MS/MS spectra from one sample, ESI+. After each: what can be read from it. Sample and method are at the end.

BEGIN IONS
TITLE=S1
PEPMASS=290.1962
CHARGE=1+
111.044 10 C6H7O2+ (loss of C8H21NO3)
159.117 5 C12H15+ (loss of C2H13NO5)
163.112 5 C11H15O+ (loss of C3H13NO4)
167.143 20 C11H19O+ (loss of C3H9NO4)
177.128 6 C12H17O+ (loss of C2H11NO4)
195.138 16 C12H19O2+ (loss of C2H9NO3)
205.122 10 C13H17O2+ (loss of CH11NO3)
223.133 22 C13H19O3+ (loss of CH9NO2)
241.144 100 C13H21O4+ (loss of CH7NO)
255.159 28 C14H23O4+ (loss of H2O + NH3)
END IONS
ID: C14H28NO5+; most likely C14H24O5 as [M+NH4]+. No structure assigned. (p = 0.98). Eluted at 17.0 min.

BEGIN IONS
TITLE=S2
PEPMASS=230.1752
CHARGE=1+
57.070 11 C4H9+ (loss of C8H15NO3)
85.065 22 C5H9O+ (loss of C7H15NO2)
111.080 100 C7H11O+ (loss of C5H13NO2)
139.112 29 C9H15O+ (loss of C3H9NO2)
149.133 15 C11H17+ (loss of CH7NO3)
153.128 14 C10H17O+ (loss of C2H7NO2)
167.143 16 C11H19O+ (loss of CH5NO2)
195.138 77 C12H19O2+ (loss of H2O + NH3)
213.149 52 C12H21O3+ (loss of NH3)
216.132 15
END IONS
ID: C12H24NO3+; most likely C12H20O3 as [M+NH4]+. No structure assigned. (p = 0.99). Eluted at 17.0 min.

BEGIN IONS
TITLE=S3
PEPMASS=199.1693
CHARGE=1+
69.070 93 C5H9+ (loss of C7H14O2)
83.086 34 C6H11+ (loss of C6H12O2)
95.086 34 C7H11+ (loss of C5H12O2)
111.117 100 C8H15+ (loss of C4H8O2)
121.101 73 C9H13+ (loss of C3H10O2)
139.076 49
139.112 43 C9H15O+ (loss of C3H8O)
163.148 37 C12H19+ (loss of 2 H2O)
167.107 39
181.122 58
END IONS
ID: C12H23O2+; most likely C12H22O2 as [M+H]+. No structure assigned. (p = 1.00). Eluted at 17.0 min.
Ranked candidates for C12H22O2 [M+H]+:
  5-Dodecanolide, CCCCCCCC1CCCC(=O)O1 (16%)
  oct-7-enyl butanoate, C=CCCCCCCOC(=O)CCC (6%)
  1-Octen-3-yl butyrate, C=CC(CCCCC)OC(=O)CCC (3%)
  none of these (75%)

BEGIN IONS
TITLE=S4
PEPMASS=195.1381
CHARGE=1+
107.086 100 C8H11+ (loss of C4H8O2)
109.101 27 C8H13+ (loss of C4H6O2)
121.101 52 C9H13+ (loss of C3H6O2)
123.080 36 C8H11O+ (loss of C4H8O)
135.117 28 C10H15+ (loss of C2H4O2)
139.112 41 C9H15O+ (loss of C3H4O)
149.096 52 C10H13O+ (loss of C2H6O)
163.039 35
167.107 62 C10H15O2+ (loss of C2H4)
195.138 80 precursor
END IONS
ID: Ion formula C12H19O2+; adduct and structure open. May be an in-source fragment. (p = 1.00). Eluted at 17.0 min.

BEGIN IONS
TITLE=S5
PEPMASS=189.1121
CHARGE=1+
55.055 11 C4H7+ (loss of C5H10O4)
69.070 14 C5H9+ (loss of C4H8O4)
83.086 100 C6H11+ (loss of C3H6O4)
111.081 81 C7H11O+ (loss of C2H6O3)
129.091 8 C7H13O2+ (loss of C2H4O2)
139.075 38 C8H11O2+ (loss of CH6O2)
143.107 20 C8H15O2+ (loss of CH2O2)
157.086 37 C8H13O3+ (loss of CH4O)
175.097 8 C8H15O4+ (loss of CH2)
189.112 71 precursor
END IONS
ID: Ion formula C9H17O4+; adduct and structure open. (p = 1.00). Eluted at 17.0 min.

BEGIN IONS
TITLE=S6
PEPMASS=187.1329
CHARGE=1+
57.070 2
67.054 2
71.049 3
85.065 6 C5H9O+ (loss of C5H10O2)
109.101 15 C8H13+ (loss of C2H6O3)
123.117 6 C9H15+ (loss of CH2O2 + H2O)
127.112 100 C8H15O+ (loss of C2H4O2)
137.096 2
155.107 52 C9H15O2+ (loss of CH4O)
173.117 2
END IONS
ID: Ion formula C10H19O3+; adduct and structure open. May be an in-source fragment. (p = 1.00). Eluted at 17.0 min.

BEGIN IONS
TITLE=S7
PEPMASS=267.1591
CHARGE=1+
139.075 36 C8H11O2+ (loss of C7H12O2)
179.070 42 C10H11O3+ (loss of C5H12O)
189.127 34 C13H17O+ (loss of C2H6O3)
203.143 35 C14H19O+ (loss of CH2O2 + H2O)
209.117 35 C12H17O3+ (loss of C3H6O)
221.154 55 C14H21O2+ (loss of CH2O2)
231.138 55 C15H19O2+ (loss of 2 H2O)
235.133 63 C14H19O3+ (loss of CH4O)
249.149 98 C15H21O3+ (loss of H2O)
267.159 100 precursor
END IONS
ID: Ion formula C15H23O4+; adduct and structure open. (p = 1.00). Eluted at 17.0 min.

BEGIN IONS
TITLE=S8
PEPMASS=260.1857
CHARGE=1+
147.117 32 C11H15+ (loss of C2H11NO4)
165.128 25 C11H17O+ (loss of C2H9NO3)
168.110 4
175.112 12 C12H15O+ (loss of CH11NO3)
193.122 100 C12H17O2+ (loss of CH9NO2)
197.154 13 C12H21O2+ (loss of CH5NO2)
211.133 19 C12H19O3+ (loss of CH7NO)
225.149 37 C13H21O3+ (loss of H2O + NH3)
229.144 51 C12H21O4+ (loss of CH5N)
243.159 41 C13H23O4+ (loss of NH3)
END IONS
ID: Ion formula C13H26NO4+; adduct and structure open. (p = 1.00). Eluted at 17.0 min.

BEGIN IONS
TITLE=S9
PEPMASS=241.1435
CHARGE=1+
121.101 26 C9H13+ (loss of C4H8O4)
135.117 28 C10H15+ (loss of C3H6O4)
163.112 34 C11H15O+ (loss of C2H6O3)
167.070 100 C9H11O3+ (loss of C4H10O)
191.107 27 C12H15O2+ (loss of CH6O2)
205.122 33 C13H17O2+ (loss of 2 H2O)
209.117 32 C12H17O3+ (loss of CH4O)
223.133 40 C13H19O3+ (loss of H2O)
223.169 28
241.143 31 precursor
END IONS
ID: Ion formula C13H21O4+; adduct and structure open. (p = 1.00). Eluted at 17.0 min.

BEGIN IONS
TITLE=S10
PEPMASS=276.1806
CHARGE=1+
121.101 7 C9H13+ (loss of C4H13NO5)
139.112 8 C9H15O+ (loss of C4H11NO4)
149.096 19 C10H13O+ (loss of C3H13NO4)
167.107 100 C10H15O2+ (loss of C3H11NO3)
177.091 13 C11H13O2+ (loss of C2H13NO3)
181.122 13 C11H17O2+ (loss of C2H9NO3)
195.102 69 C11H15O3+ (loss of C2H11NO2)
209.118 9 C12H17O3+ (loss of CH9NO2)
213.112 57 C11H17O4+ (loss of C2H9NO)
227.128 78 C12H19O4+ (loss of CH7NO)
END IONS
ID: Ion formula C13H26NO5+; adduct and structure open. (p = 1.00). Eluted at 17.1 min.

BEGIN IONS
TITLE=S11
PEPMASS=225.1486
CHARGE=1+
105.070 8 C8H9+ (loss of C5H12O3)
119.086 9 C9H11+ (loss of C4H10O3)
133.101 7 C10H13+ (loss of C3H8O3)
147.117 75 C11H15+ (loss of C2H6O3)
165.091 16 C10H13O2+ (loss of C3H8O)
165.128 45 C11H17O+ (loss of C2H4O2)
175.112 28 C12H15O+ (loss of CH6O2)
193.122 100 C12H17O2+ (loss of CH4O)
197.154 27 C12H21O2+ (loss of CO)
225.149 44 precursor
END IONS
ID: Ion formula C13H21O3+; adduct and structure open. (p = 1.00). Eluted at 17.1 min.

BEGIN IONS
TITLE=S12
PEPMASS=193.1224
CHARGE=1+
91.054 6 C7H7+ (loss of C5H10O2)
105.070 13 C8H9+ (loss of C4H8O2)
119.086 18 C9H11+ (loss of C3H6O2)
133.101 8 C10H13+ (loss of C2H4O2)
147.117 100 C11H15+ (loss of CH2O2)
149.096 14 C10H13O+ (loss of C2H4O)
161.060 65
165.127 23 C11H17O+ (loss of CO)
175.112 24 C12H15O+ (loss of H2O)
193.122 100 precursor
END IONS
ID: Ion formula C12H17O2+; adduct and structure open. (p = 1.00) Possibly an in-source product of S8. Eluted at 17.1 min.

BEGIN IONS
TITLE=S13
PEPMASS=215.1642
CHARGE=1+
95.086 86 C7H11+ (loss of C5H12O3)
109.101 38 C8H13+ (loss of C4H10O3)
123.080 47
141.001 53
142.004 66
151.075 39
151.148 43 C11H19+ (loss of CH2O2 + H2O)
159.031 50
161.132 58 C12H17+ (loss of 3 H2O)
215.164 100 precursor
END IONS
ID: C12H23O3+; most likely C12H22O3 as [M+H]+. No structure assigned. (p = 0.91). Eluted at 17.1 min.

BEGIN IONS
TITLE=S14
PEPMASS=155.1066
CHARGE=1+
57.070 14 C4H9+ (loss of C5H6O2)
67.054 14 C5H7+ (loss of C4H8O2)
71.049 19 C4H7O+ (loss of C5H8O)
81.070 13 C6H9+ (loss of C3H6O2)
85.065 28 C5H9O+ (loss of C4H6O)
95.086 28 C7H11+ (loss of C2H4O2)
109.101 50 C8H13+ (loss of CH2O2)
127.112 100 C8H15O+ (loss of CO)
137.096 13 C9H13O+ (loss of H2O)
155.107 14 precursor
END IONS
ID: Ion formula C9H15O2+; adduct and structure open. (p = 1.00). Eluted at 17.1 min.

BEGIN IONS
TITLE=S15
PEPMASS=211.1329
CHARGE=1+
109.101 27 C8H13+ (loss of C4H6O3)
123.117 25 C9H15+ (loss of C3H4O3)
133.101 41 C10H13+ (loss of C2H6O3)
137.096 88 C9H13O+ (loss of C3H6O2)
147.117 49 C11H15+ (loss of CH2O2 + H2O)
151.112 62 C10H15O+ (loss of C2H4O2)
165.128 58 C11H17O+ (loss of CH2O2)
179.107 97 C11H15O2+ (loss of CH4O)
193.122 100 C12H17O2+ (loss of H2O)
211.133 61 precursor
END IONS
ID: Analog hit: Methyl jasmonate | CCC=CCC1C(=O)CCC1CC(=O)OC | [M+H]+ | delta -14.0157 | -CH2. (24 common, 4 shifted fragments) Ion C12H19O3+, neutral C12H18O3. Treat the relationship as a lead only. Eluted at 17.1 min.

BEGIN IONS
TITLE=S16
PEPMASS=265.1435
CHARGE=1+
107.049 22 C7H7O+ (loss of C8H14O3)
135.044 39 C8H7O2+ (loss of C7H14O2)
167.070 24 C9H11O3+ (loss of C6H10O)
187.112 25 C13H15O+ (loss of C2H6O3)
191.107 48 C12H15O2+ (loss of C3H6O2)
205.122 39 C13H17O2+ (loss of C2H4O2)
223.133 29 C13H19O3+ (loss of C2H2O)
233.117 67 C14H17O3+ (loss of CH4O)
251.128 39 C14H19O4+ (loss of CH2)
265.143 100 precursor
END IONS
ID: Ion formula C15H21O4+; adduct and structure open. (p = 1.00). Eluted at 17.1 min.

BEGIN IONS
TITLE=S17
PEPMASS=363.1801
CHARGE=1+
229.122 24 C15H17O2+ (loss of C5H10O4)
243.138 27 C16H19O2+ (loss of C4H8O4)
257.154 33 C17H21O2+ (loss of C3H6O4)
271.133 26 C17H19O3+ (loss of C3H8O3)
285.149 38 C18H21O3+ (loss of C2H6O3)
303.159 43 C18H23O4+ (loss of C2H4O2)
317.175 39 C19H25O4+ (loss of CH2O2)
331.154 42 C19H23O5+ (loss of CH4O)
345.170 62 C20H25O5+ (loss of H2O)
363.179 100 precursor
END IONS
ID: C20H27O6+; most likely C20H26O6 as [M+H]+. No structure assigned. (p = 0.89). Eluted at 17.1 min.

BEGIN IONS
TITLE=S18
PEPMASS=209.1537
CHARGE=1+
95.049 24 C6H7O+ (loss of C7H14O)
107.086 21 C8H11+ (loss of C5H10O2)
121.101 23 C9H13+ (loss of C4H8O2)
135.081 15 C9H11O+ (loss of C4H10O)
135.117 15 C10H15+ (loss of C3H6O2)
149.096 38 C10H13O+ (loss of C3H8O)
149.133 16 C11H17+ (loss of C2H4O2)
151.112 42 C10H15O+ (loss of C3H6O)
191.143 24 C13H19O+ (loss of H2O)
209.154 100 precursor
END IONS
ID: Ion formula C13H21O2+; adduct and structure open. (p = 1.00). Eluted at 17.2 min.

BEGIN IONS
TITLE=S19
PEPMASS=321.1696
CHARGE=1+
201.127 24 C14H17O+ (loss of C4H8O4)
243.138 28 C16H19O2+ (loss of C2H6O3)
261.112 23 C15H17O4+ (loss of C3H8O)
261.149 40 C16H21O3+ (loss of C2H4O2)
275.164 36 C17H23O3+ (loss of CH2O2)
289.107 21
289.144 28 C17H21O4+ (loss of CH4O)
303.159 45 C18H23O4+ (loss of H2O)
303.195 26
321.168 100 precursor
END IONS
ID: C18H25O5+; most likely C18H24O5 as [M+H]+. No structure assigned. (p = 0.83). Eluted at 17.2 min.

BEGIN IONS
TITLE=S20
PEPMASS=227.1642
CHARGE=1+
107.086 8 C8H11+ (loss of C5H12O3)
109.101 5 C8H13+ (loss of C5H10O3)
121.101 18 C9H13+ (loss of C4H10O3)
125.096 17 C8H13O+ (loss of C5H10O2)
149.096 33 C10H13O+ (loss of C3H10O2)
153.091 100 C9H13O2+ (loss of C4H10O)
167.107 12 C10H15O2+ (loss of C3H8O)
177.091 4
181.122 9 C11H17O2+ (loss of C2H6O)
195.102 4
END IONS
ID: Ion formula C13H23O3+; adduct and structure open. (p = 1.00). Eluted at 17.2 min.

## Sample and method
Listed for the study as a whole: Synechococcus, environmental samples
Acquired on: Q Exactive HF
Preparation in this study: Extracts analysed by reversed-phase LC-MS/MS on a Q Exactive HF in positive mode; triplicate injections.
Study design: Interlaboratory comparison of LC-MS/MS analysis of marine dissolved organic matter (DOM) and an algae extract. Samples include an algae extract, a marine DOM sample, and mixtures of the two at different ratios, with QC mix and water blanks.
Material: marine dissolved organic matter
Method: positive mode LC-MS/MS, Q Exactive HF
Study: DOM Interlab-LCMS 2021 - Lab24
